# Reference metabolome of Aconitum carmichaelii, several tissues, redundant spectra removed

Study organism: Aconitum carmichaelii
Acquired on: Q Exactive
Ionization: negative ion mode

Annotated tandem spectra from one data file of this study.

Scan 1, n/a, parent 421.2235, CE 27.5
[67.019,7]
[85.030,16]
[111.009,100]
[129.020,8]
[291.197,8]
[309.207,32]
The ion is C23H33O7-.
Assigned peaks: 67.019 C4H3O-; 85.030 C4H5O2-; 111.009 C5H3O3-; 129.020 C5H5O4-; 291.197 C18H27O3-; 309.207 C18H29O4-

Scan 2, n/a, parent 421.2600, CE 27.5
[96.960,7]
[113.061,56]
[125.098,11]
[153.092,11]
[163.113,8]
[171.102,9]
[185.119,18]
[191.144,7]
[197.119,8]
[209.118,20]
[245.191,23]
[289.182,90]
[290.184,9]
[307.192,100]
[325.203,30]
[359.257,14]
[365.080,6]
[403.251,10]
C24H37O6-; most likely C24H38O6 as [M-H]-. No structure assigned.
Assigned peaks: 113.061 C6H9O2-; 125.098 C8H13O-; 153.092 C9H13O2-; 163.113 C11H15O-; 171.102 C9H15O3-; 185.119 C10H17O3-; 191.144 C13H19O-; 197.119 C11H17O3-; 209.118 C12H17O3-; 245.191 C17H25O-; 289.182 C18H25O3-; 307.192 C18H27O4-; 325.203 C18H29O5- (C6H8O lost); 403.251 C24H35O5- (H2O lost)

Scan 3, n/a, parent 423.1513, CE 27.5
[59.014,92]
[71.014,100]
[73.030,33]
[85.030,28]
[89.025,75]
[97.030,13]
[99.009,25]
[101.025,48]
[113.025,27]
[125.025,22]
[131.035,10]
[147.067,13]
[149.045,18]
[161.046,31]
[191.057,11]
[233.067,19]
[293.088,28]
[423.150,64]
The ion is C17H27O12-.
Assigned peaks: 59.014 C2H3O2-; 71.014 C3H3O2-; 73.030 C3H5O2-; 85.030 C4H5O2-; 89.025 C3H5O3-; 97.030 C5H5O2-; 99.009 C4H3O3-; 101.025 C4H5O3-; 113.025 C5H5O3-; 125.025 C6H5O3-; 131.035 C5H7O4-; 147.067 C6H11O4-; 149.045 C5H9O5-; 161.046 C6H9O5-; 191.057 C7H11O6-; 233.067 C9H13O7-; 293.088 C11H17O9-; 423.150 C17H27O12- (precursor)

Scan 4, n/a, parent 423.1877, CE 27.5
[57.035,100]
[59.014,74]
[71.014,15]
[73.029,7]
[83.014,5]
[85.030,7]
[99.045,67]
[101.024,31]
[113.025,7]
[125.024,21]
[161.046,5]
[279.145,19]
C18H31O11-; most likely C18H32O11 as [M-H]-. No structure assigned. Likely class: Saccharolipids.
Assigned peaks: 57.035 C3H5O-; 59.014 C2H3O2-; 71.014 C3H3O2-; 73.029 C3H5O2-; 83.014 C4H3O2-; 85.030 C4H5O2-; 99.045 C5H7O2-; 101.024 C4H5O3-; 113.025 C5H5O3-; 125.024 C6H5O3-; 161.046 C6H9O5-; 279.145 C12H23O7-

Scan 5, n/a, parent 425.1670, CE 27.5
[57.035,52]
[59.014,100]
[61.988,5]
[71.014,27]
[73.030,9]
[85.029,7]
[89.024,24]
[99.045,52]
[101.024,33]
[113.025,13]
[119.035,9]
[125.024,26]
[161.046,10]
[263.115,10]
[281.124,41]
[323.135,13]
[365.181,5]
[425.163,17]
C17H29O12-; most likely C17H30O12 as [M-H]-. No structure assigned.
Assigned peaks: 57.035 C3H5O-; 59.014 C2H3O2-; 71.014 C3H3O2-; 73.030 C3H5O2-; 85.029 C4H5O2-; 89.024 C3H5O3-; 99.045 C5H7O2-; 101.024 C4H5O3-; 113.025 C5H5O3-; 119.035 C4H7O4-; 125.024 C6H5O3-; 161.046 C6H9O5-; 263.115 C11H19O7-; 281.124 C11H21O8-; 323.135 C13H23O9-; 425.163 C17H29O12- (precursor)

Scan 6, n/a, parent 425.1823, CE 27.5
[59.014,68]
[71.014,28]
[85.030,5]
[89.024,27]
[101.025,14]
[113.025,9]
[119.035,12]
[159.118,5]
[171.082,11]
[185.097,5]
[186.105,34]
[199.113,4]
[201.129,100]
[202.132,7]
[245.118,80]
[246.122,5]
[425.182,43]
C21H29O9-; most likely C21H30O9 as [M-H]-. No structure assigned. Likely class: Prenol lipids.
Assigned peaks: 59.014 C2H3O2-; 71.014 C3H3O2-; 85.030 C4H5O2-; 89.024 C3H5O3-; 101.025 C4H5O3-; 113.025 C5H5O3-; 119.035 C4H7O4-; 159.118 C12H15-; 171.082 C12H11O-; 185.097 C13H13O-; 186.105 C13H14O-•; 199.113 C14H15O-; 201.129 C14H17O-; 245.118 C15H17O3-; 425.182 C21H29O9- (precursor)

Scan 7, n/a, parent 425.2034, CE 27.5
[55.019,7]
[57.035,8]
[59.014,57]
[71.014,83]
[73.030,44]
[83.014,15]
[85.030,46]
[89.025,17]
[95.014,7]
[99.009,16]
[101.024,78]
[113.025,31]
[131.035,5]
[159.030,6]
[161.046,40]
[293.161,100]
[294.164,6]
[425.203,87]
C18H33O11-; most likely C18H34O11 as [M-H]-. No structure assigned.
Assigned peaks: 55.019 C3H3O-; 57.035 C3H5O-; 59.014 C2H3O2-; 71.014 C3H3O2-; 73.030 C3H5O2-; 83.014 C4H3O2-; 85.030 C4H5O2-; 89.025 C3H5O3-; 95.014 C5H3O2-; 99.009 C4H3O3-; 101.024 C4H5O3-; 113.025 C5H5O3-; 131.035 C5H7O4-; 159.030 C6H7O5-; 161.046 C6H9O5-; 293.161 C13H25O7-; 425.203 C18H33O11- (precursor)

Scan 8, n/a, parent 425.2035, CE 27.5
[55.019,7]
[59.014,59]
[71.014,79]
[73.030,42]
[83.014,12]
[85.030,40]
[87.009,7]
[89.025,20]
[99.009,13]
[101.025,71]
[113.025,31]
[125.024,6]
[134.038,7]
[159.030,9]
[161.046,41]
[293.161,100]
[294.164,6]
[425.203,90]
Level 3: related to the [M-H]- ion of a known compound, CC(C)C(O)(CO)CCOC1OC(COC2OCC(O)(CO)C2O)C(O)C(O)C1O, with -O (-15.9949 Da). So [M-H]- of C18H34O11. The link is tentative.
Assigned peaks: 55.019 C3H3O-; 59.014 C2H3O2-; 71.014 C3H3O2-; 73.030 C3H5O2-; 85.030 C4H5O2-; 89.025 C3H5O3-; 101.025 C4H5O3-; 113.025 C5H5O3-; 161.046 C6H9O5-; 293.161 C13H25O7-; 425.203 C18H33O11- (precursor)

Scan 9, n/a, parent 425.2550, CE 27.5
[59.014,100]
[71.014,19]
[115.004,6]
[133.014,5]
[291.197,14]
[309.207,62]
The ion is C23H37O7-.
Assigned peaks: 59.014 C2H3O2-; 71.014 C3H3O2-; 115.004 C4H3O4-; 133.014 C4H5O5-; 291.197 C18H27O3-; 309.207 C18H29O4-

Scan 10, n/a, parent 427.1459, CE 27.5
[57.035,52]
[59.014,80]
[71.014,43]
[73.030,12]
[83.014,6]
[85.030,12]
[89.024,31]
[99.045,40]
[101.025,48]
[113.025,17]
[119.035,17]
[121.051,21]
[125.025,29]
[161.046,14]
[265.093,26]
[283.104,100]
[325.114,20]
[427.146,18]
C16H27O13-; most likely C16H28O13 as [M-H]-. No structure assigned.
Assigned peaks: 57.035 C3H5O-; 59.014 C2H3O2-; 71.014 C3H3O2-; 73.030 C3H5O2-; 83.014 C4H3O2-; 85.030 C4H5O2-; 89.024 C3H5O3-; 99.045 C5H7O2-; 101.025 C4H5O3-; 113.025 C5H5O3-; 119.035 C4H7O4-; 121.051 C4H9O4-; 125.025 C6H5O3-; 161.046 C6H9O5-; 265.093 C10H17O8-; 283.104 C10H19O9-; 325.114 C12H21O10-; 427.146 C16H27O13- (precursor)

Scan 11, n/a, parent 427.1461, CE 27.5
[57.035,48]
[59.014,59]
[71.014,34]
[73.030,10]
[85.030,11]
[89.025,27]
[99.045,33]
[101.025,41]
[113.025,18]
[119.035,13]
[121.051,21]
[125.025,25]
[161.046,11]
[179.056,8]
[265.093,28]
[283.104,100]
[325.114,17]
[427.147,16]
C16H27O13-; most likely C16H28O13 as [M-H]-. No structure assigned.
Assigned peaks: 57.035 C3H5O-; 59.014 C2H3O2-; 71.014 C3H3O2-; 73.030 C3H5O2-; 85.030 C4H5O2-; 89.025 C3H5O3-; 99.045 C5H7O2-; 101.025 C4H5O3-; 113.025 C5H5O3-; 119.035 C4H7O4-; 121.051 C4H9O4-; 125.025 C6H5O3-; 161.046 C6H9O5-; 179.056 C6H11O6-; 265.093 C10H17O8-; 283.104 C10H19O9-; 325.114 C12H21O10-; 427.147 C16H27O13- (precursor)

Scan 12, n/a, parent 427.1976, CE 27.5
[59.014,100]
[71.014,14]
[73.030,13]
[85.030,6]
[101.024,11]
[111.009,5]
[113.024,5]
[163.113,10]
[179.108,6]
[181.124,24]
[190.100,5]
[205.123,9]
C21H31O9-; most likely C21H32O9 as [M-H]-. No structure assigned. Likely class: Prenol lipids.
Assigned peaks: 59.014 C2H3O2-; 71.014 C3H3O2-; 73.030 C3H5O2-; 85.030 C4H5O2-; 101.024 C4H5O3-; 111.009 C5H3O3-; 113.024 C5H5O3-; 163.113 C11H15O-; 179.108 C11H15O2-; 181.124 C11H17O2-; 205.123 C13H17O2-

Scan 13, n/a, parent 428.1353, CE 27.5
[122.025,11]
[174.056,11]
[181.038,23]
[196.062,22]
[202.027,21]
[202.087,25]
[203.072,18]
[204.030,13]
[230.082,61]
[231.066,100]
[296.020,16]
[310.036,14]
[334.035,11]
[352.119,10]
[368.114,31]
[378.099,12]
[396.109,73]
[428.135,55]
Tentative composition C22H22NO8-.
Assigned peaks: 122.025 C6H4NO2-; 174.056 C10H8NO2-; 181.038 C8H7NO4-•; 196.062 C9H10NO4-; 202.027 C11H6O4-•; 202.087 C12H12NO2-; 203.072 C12H11O3-; 204.030 C10H6NO4-; 230.082 C13H12NO3-; 231.066 C13H11O4-; 352.119 C20H18NO5- (C2H4O3 lost); 368.114 C20H18NO6- (C2H4O2 lost); 378.099 C21H16NO6- (CH6O2 lost); 396.109 C21H18NO7- (CH4O lost); 428.135 C22H22NO8- (precursor)

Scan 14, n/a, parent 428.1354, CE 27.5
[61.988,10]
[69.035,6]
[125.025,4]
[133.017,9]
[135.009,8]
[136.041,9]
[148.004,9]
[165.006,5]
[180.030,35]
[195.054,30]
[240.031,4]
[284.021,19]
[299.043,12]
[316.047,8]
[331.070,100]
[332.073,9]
Level 4: C22H23NO8 | [M-H]-.
Assigned peaks: 69.035 C4H5O-; 125.025 C6H5O3-; 136.041 C7H6NO2-; 180.030 C8H6NO4-; 195.054 C9H9NO4-•; 299.043 C15H9NO6-•; 316.047 C15H10NO7-; 331.070 C16H13NO7-•

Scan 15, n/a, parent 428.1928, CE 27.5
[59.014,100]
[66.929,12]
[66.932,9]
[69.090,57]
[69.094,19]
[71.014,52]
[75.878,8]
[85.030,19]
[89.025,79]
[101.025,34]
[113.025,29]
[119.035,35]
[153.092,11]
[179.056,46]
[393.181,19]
The ion is C20H30NO9-.
Assigned peaks: 59.014 C2H3O2-; 71.014 C3H3O2-; 85.030 C4H5O2-; 89.025 C3H5O3-; 101.025 C4H5O3-; 113.025 C5H5O3-; 119.035 C4H7O4-; 153.092 C9H13O2-; 179.056 C6H11O6-; 393.181 C20H27NO7-•

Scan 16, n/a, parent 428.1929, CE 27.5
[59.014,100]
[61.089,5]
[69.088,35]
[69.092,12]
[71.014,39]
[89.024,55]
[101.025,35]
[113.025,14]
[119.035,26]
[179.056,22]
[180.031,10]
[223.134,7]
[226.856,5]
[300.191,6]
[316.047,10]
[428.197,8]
The ion is C20H30NO9-.
Assigned peaks: 59.014 C2H3O2-; 71.014 C3H3O2-; 89.024 C3H5O3-; 101.025 C4H5O3-; 113.025 C5H5O3-; 119.035 C4H7O4-; 179.056 C6H11O6-; 180.031 C8H6NO4-; 223.134 C13H19O3-; 428.197 C20H30NO9- (precursor)

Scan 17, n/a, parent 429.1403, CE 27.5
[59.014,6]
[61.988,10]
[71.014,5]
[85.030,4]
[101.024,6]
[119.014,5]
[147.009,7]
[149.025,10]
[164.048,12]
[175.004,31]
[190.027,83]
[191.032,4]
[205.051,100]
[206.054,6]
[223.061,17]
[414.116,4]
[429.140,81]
C19H25O11-; most likely C19H26O11 as [M-H]-. No structure assigned. Likely class: Cinnamic acids and derivatives.
Assigned peaks: 59.014 C2H3O2-; 71.014 C3H3O2-; 85.030 C4H5O2-; 101.024 C4H5O3-; 149.025 C8H5O3-; 164.048 C9H8O3-•; 190.027 C10H6O4-•; 205.051 C11H9O4-; 223.061 C11H11O5-; 429.140 C19H25O11- (precursor)

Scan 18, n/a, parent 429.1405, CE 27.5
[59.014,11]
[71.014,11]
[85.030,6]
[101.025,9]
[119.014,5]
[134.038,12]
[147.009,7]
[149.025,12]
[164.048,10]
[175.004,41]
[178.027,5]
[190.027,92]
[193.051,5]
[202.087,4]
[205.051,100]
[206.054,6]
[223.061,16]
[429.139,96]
C19H25O11-; most likely C19H26O11 as [M-H]-. No structure assigned. Likely class: Cinnamic acids and derivatives.
Assigned peaks: 59.014 C2H3O2-; 71.014 C3H3O2-; 85.030 C4H5O2-; 101.025 C4H5O3-; 134.038 C8H6O2-•; 149.025 C8H5O3-; 164.048 C9H8O3-•; 190.027 C10H6O4-•; 193.051 C10H9O4-; 205.051 C11H9O4-; 223.061 C11H11O5-; 429.139 C19H25O11- (precursor)

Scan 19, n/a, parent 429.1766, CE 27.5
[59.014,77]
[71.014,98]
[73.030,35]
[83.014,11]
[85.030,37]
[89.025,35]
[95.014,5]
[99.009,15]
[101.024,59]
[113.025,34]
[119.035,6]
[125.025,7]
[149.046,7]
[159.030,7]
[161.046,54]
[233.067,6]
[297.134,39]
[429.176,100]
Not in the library, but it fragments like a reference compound (CC1(C)C2CC=C(COC3OC(COC4OCC(O)(CO)C4O)C(O)C(O)C3O)C1C2) offset by -16.0313 = -CH4. Formula C20H30O10, [M-H]-.
Assigned peaks: 59.014 C2H3O2-; 71.014 C3H3O2-; 73.030 C3H5O2-; 83.014 C4H3O2-; 85.030 C4H5O2-; 89.025 C3H5O3-; 95.014 C5H3O2-; 99.009 C4H3O3-; 101.024 C4H5O3-; 113.025 C5H5O3-; 119.035 C4H7O4-; 125.025 C6H5O3-; 149.046 C5H9O5-; 159.030 C6H7O5-; 161.046 C6H9O5-; 233.067 C9H13O7-; 297.134 C15H21O6-; 429.176 C20H29O10- (precursor)

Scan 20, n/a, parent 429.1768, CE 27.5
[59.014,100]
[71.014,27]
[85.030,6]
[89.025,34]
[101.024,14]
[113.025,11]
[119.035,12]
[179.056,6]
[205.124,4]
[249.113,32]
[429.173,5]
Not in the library, but it fragments like 12:4+3O fatty acyl hexoside (O=C(O)CC1CCC(=O)C1CC=CCCOC1OC(CO)C(O)C(O)C1O) offset by +42.0106 = +C2H2O. Ion C20H29O10-, neutral C20H30O10. Reads as an acetyl group added.
Assigned peaks: 59.014 C2H3O2-; 71.014 C3H3O2-; 85.030 C4H5O2-; 89.025 C3H5O3-; 101.024 C4H5O3-; 113.025 C5H5O3-; 119.035 C4H7O4-; 205.124 C13H17O2-; 249.113 C14H17O4-; 429.173 C20H29O10- (precursor)

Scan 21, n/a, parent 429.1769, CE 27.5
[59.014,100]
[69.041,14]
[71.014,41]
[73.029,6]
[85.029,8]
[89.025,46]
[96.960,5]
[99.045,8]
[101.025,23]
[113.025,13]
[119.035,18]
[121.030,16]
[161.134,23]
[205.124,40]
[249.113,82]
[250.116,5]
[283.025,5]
Level 3: related to the [M-H]- ion of 12:4+3O fatty acyl hexoside, O=C(O)CC1CCC(=O)C1CC=CCCOC1OC(CO)C(O)C(O)C1O, with +C2H2O (+42.0106 Da). Formula C20H30O10, [M-H]-. The scaffold is a hypothesis.
Assigned peaks: 59.014 C2H3O2-; 71.014 C3H3O2-; 73.029 C3H5O2-; 85.029 C4H5O2-; 89.025 C3H5O3-; 99.045 C5H7O2-; 101.025 C4H5O3-; 113.025 C5H5O3-; 119.035 C4H7O4-; 205.124 C13H17O2-; 249.113 C14H17O4-

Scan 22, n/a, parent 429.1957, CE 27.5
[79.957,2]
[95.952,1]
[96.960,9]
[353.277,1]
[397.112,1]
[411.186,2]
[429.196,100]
C21H33O7S-; most likely C21H34O7S as [M-H]-. No structure assigned.
Ranked candidates for C21H34O7S [M-H]-: Ptilosteroid B, C=CC1C(O)CC2C3CCC4C(O)C(O)C(OS(=O)(=O)O)CC4(C)C3CCC12C (0.42); CC12CCC(OS(=O)(=O)O)CC1CCC1C2CCC2(C)C1CCC2(O)C(=O)CO (0.23); none of these (0.35)
Assigned peaks: 96.960 HO4S-; 411.186 C21H31O6S- (H2O lost); 429.196 C21H33O7S- (precursor)

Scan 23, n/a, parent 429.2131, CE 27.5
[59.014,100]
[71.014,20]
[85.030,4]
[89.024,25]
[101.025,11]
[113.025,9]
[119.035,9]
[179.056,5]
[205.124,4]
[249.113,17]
C21H33O9-; most likely C21H34O9 as [M-H]-. No structure assigned.
Assigned peaks: 59.014 C2H3O2-; 71.014 C3H3O2-; 85.030 C4H5O2-; 89.024 C3H5O3-; 101.025 C4H5O3-; 113.025 C5H5O3-; 119.035 C4H7O4-; 179.056 C6H11O6-; 205.124 C13H17O2-; 249.113 C14H17O4-

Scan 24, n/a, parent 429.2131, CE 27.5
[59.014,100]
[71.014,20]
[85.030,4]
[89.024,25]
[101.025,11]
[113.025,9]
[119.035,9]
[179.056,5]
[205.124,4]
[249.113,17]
C21H33O9-; most likely C21H34O9 as [M-H]-. No structure assigned.
Assigned peaks: 59.014 C2H3O2-; 71.014 C3H3O2-; 85.030 C4H5O2-; 89.024 C3H5O3-; 101.025 C4H5O3-; 113.025 C5H5O3-; 119.035 C4H7O4-; 179.056 C6H11O6-; 205.124 C13H17O2-; 249.113 C14H17O4-

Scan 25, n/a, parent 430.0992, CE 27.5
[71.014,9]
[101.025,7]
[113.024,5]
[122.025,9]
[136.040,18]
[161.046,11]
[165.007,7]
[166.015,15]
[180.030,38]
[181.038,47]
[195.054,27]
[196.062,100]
The ion is C17H20NO12-.
Assigned peaks: 71.014 C3H3O2-; 101.025 C4H5O3-; 113.024 C5H5O3-; 122.025 C6H4NO2-; 136.040 C7H6NO2-; 161.046 C6H9O5-; 166.015 C7H4NO4-; 180.030 C8H6NO4-; 181.038 C8H7NO4-•; 195.054 C9H9NO4-•; 196.062 C9H10NO4-

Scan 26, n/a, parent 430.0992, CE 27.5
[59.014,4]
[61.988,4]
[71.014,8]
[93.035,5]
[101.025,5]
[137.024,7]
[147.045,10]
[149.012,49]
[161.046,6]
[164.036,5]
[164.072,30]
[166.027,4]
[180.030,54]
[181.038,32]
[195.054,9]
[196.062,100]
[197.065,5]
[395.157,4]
The ion is C17H20NO12-.
Assigned peaks: 59.014 C2H3O2-; 71.014 C3H3O2-; 93.035 C6H5O-; 101.025 C4H5O3-; 137.024 C7H5O3-; 147.045 C9H7O2-; 161.046 C6H9O5-; 164.036 C8H6NO3-; 164.072 C9H10NO2-; 180.030 C8H6NO4-; 181.038 C8H7NO4-•; 196.062 C9H10NO4-

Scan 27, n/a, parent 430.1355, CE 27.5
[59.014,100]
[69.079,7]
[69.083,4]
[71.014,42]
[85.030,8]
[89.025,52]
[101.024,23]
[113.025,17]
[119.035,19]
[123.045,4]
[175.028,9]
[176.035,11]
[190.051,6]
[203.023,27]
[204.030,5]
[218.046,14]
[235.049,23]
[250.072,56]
Tentative composition C18H24NO11-.
Assigned peaks: 59.014 C2H3O2-; 71.014 C3H3O2-; 85.030 C4H5O2-; 89.025 C3H5O3-; 101.024 C4H5O3-; 113.025 C5H5O3-; 119.035 C4H7O4-; 123.045 C7H7O2-; 176.035 C9H6NO3-; 190.051 C10H8NO3-; 204.030 C10H6NO4-; 218.046 C11H8NO4-; 235.049 C11H9NO5-•; 250.072 C12H12NO5-

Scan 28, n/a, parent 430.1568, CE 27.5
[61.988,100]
Precursor ion composition C15H28NO13-; no structure assigned.

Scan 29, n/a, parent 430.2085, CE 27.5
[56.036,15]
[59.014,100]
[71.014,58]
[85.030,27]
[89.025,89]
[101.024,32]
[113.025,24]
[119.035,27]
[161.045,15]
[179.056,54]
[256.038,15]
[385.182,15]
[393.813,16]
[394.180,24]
The ion is C20H32NO9-.
Assigned peaks: 59.014 C2H3O2-; 71.014 C3H3O2-; 85.030 C4H5O2-; 89.025 C3H5O3-; 101.024 C4H5O3-; 113.025 C5H5O3-; 119.035 C4H7O4-; 161.045 C6H9O5-; 179.056 C6H11O6-
